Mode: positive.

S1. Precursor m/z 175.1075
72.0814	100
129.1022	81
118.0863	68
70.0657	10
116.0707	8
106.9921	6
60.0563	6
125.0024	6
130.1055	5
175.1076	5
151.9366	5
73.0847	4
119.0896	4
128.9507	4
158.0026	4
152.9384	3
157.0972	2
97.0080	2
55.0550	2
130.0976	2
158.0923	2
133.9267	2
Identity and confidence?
C7H14N2O3, seen as [M+H]+. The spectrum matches Gly-Val, CC(C)C(NC(=O)CN)C(=O)O (MSI level 2). Class: Organic acids and derivatives > Carboxylic acids and derivatives. Observed at 22 s.
Annotated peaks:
55.0550 C4H7+ (loss of C3H8N2O3)
70.0657 C4H8N+ (loss of C3H7NO3)
72.0814 C4H10N+ valine immonium
116.0707 C5H10NO2+ (piece *NC(C(=O)O)C(C)C)
118.0863 C5H12NO2+ (piece *NC(C(=O)O)C(C)C)
129.1022 C6H13N2O+ (loss of CH2O2)
157.0972 C7H13N2O2+ (loss of H2O)
175.1076 C7H15N2O3+ precursor

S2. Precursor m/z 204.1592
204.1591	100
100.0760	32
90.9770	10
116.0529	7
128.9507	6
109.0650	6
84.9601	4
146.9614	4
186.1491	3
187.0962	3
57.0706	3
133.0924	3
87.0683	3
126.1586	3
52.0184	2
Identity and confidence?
Ion C10H22NO3+, likely [M+H]+ of C10H21NO3; structure open. Confidence 0.95. Observed at 140 s.
Annotated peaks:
52.0184 C3H2N+ (loss of C7H20O3)
57.0706 C4H9+ (loss of C6H13NO3)
100.0760 C5H10NO+ (loss of C5H12O2)
109.0650 C7H9O+ (loss of C3H13NO2)
186.1491 C10H20NO2+ (loss of H2O)
204.1591 C10H22NO3+ precursor

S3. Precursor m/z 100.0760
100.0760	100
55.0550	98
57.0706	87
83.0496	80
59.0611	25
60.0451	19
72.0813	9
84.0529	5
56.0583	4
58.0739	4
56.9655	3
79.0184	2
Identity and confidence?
Composition C5H10NO+; not identified further. Confidence 1.00. Observed at 189 s.
Annotated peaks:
55.0550 C4H7+ (loss of CH3NO)
57.0706 C4H9+ (loss of HNCO)
60.0451 C2H6NO+ (loss of C3H4)
72.0813 C4H10N+ (loss of CO)
83.0496 C5H7O+ (loss of NH3)
100.0760 C5H10NO+ precursor

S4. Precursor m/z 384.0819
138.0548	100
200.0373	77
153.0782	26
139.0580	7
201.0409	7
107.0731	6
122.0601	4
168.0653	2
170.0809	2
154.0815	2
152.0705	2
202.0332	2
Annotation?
Level 2: Pantoprazole | C16H15F2N3O4S | [M+H]+ | COc1ccnc(CS(=O)c2nc3ccc(OC(F)F)cc3[nH]2)c1OC. Belongs to Organoheterocyclic compounds / Benzimidazoles. Observed at 191 s.
Annotated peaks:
122.0601 C7H8NO+
138.0548 C7H8NO2+ (piece *c1nccc(OC)c1OC)
152.0705 C8H10NO2+ (piece *Cc1nccc(OC)c1OC)
153.0782 C8H11NO2+•
200.0373 C8H10NO3S+ (piece *S(=O)Cc1nccc(OC)c1OC)

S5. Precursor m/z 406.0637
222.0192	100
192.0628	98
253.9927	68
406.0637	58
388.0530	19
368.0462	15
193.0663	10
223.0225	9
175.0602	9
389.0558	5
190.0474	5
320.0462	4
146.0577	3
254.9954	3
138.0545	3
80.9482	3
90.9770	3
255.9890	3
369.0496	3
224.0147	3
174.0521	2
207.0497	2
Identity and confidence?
C16H15F2N3O4S, seen as [M+Na]+. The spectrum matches Pantoprazole, COc1ccnc(CS(=O)c2nc3ccc(OC(F)F)cc3[nH]2)c1OC (MSI level 2). (Benzimidazoles). Observed at 191 s.
Annotated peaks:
138.0545 C7H8NO2+ (piece *c1nccc(OC)c1OC)
146.0577 C7H9NNaO+
174.0521 C8H9NNaO2+
253.9927 C10H5FNO4S+ (loss of C6H10FN2Na)
388.0530 C16H13F2N3NaO3S+ (loss of H2O)
406.0637 C16H15F2N3NaO4S+ precursor

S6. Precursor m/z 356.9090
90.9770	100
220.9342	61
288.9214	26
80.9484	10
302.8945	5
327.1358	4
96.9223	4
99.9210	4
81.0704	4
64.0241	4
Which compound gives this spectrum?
No annotation. Observed at 234 s.

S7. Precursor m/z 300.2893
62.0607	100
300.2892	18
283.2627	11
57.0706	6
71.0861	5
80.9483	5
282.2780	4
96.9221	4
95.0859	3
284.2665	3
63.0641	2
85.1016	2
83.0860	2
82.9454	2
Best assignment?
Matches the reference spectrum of Palmitoylethanolamide. Formula C18H37NO2, ion [M+H]+, structure C(CO)NC(=O)CCCCCCCCCCCCCCC. Branching and double-bond position are not determined by this spectrum. Class: Organic acids and derivatives / Carboximidic acids and derivatives. Observed at 367 s.
Annotated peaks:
57.0706 C4H9+
62.0607 C2H8NO+
71.0861 C5H11+
83.0860 C6H11+
85.1016 C6H13+
95.0859 C7H11+
283.2627 C18H35O2+ (loss of NH3)
300.2892 C18H38NO2+ precursor

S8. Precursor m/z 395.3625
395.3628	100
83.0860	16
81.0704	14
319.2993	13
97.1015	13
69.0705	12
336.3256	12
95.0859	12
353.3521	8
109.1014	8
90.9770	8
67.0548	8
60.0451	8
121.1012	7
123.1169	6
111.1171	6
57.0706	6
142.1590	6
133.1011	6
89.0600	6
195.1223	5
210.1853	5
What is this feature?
Composition C24H47N2O2+; not identified further. Confidence 0.93. Observed at 399 s.
Annotated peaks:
57.0706 C4H9+
60.0451 C2H6NO+
67.0548 C5H7+
69.0705 C5H9+
81.0704 C6H9+
83.0860 C6H11+
95.0859 C7H11+
97.1015 C7H13+
109.1014 C8H13+
111.1171 C8H15+
121.1012 C9H13+
123.1169 C9H15+
133.1011 C10H13+
142.1590 C9H20N+
210.1853 C13H24NO+ (loss of C11H23NO)
319.2993 C22H39O+ (loss of C2H8N2O)
336.3256 C22H42NO+ (loss of C2H5NO)
353.3521 C22H45N2O+ (loss of C2H2O)
395.3628 C24H47N2O2+ precursor

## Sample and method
Organism or sample type: Homo sapiens
Acquired on: Q Exactive
Study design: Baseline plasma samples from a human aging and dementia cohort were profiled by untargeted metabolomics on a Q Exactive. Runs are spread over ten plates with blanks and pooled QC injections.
Sample: material: blood plasma
Title: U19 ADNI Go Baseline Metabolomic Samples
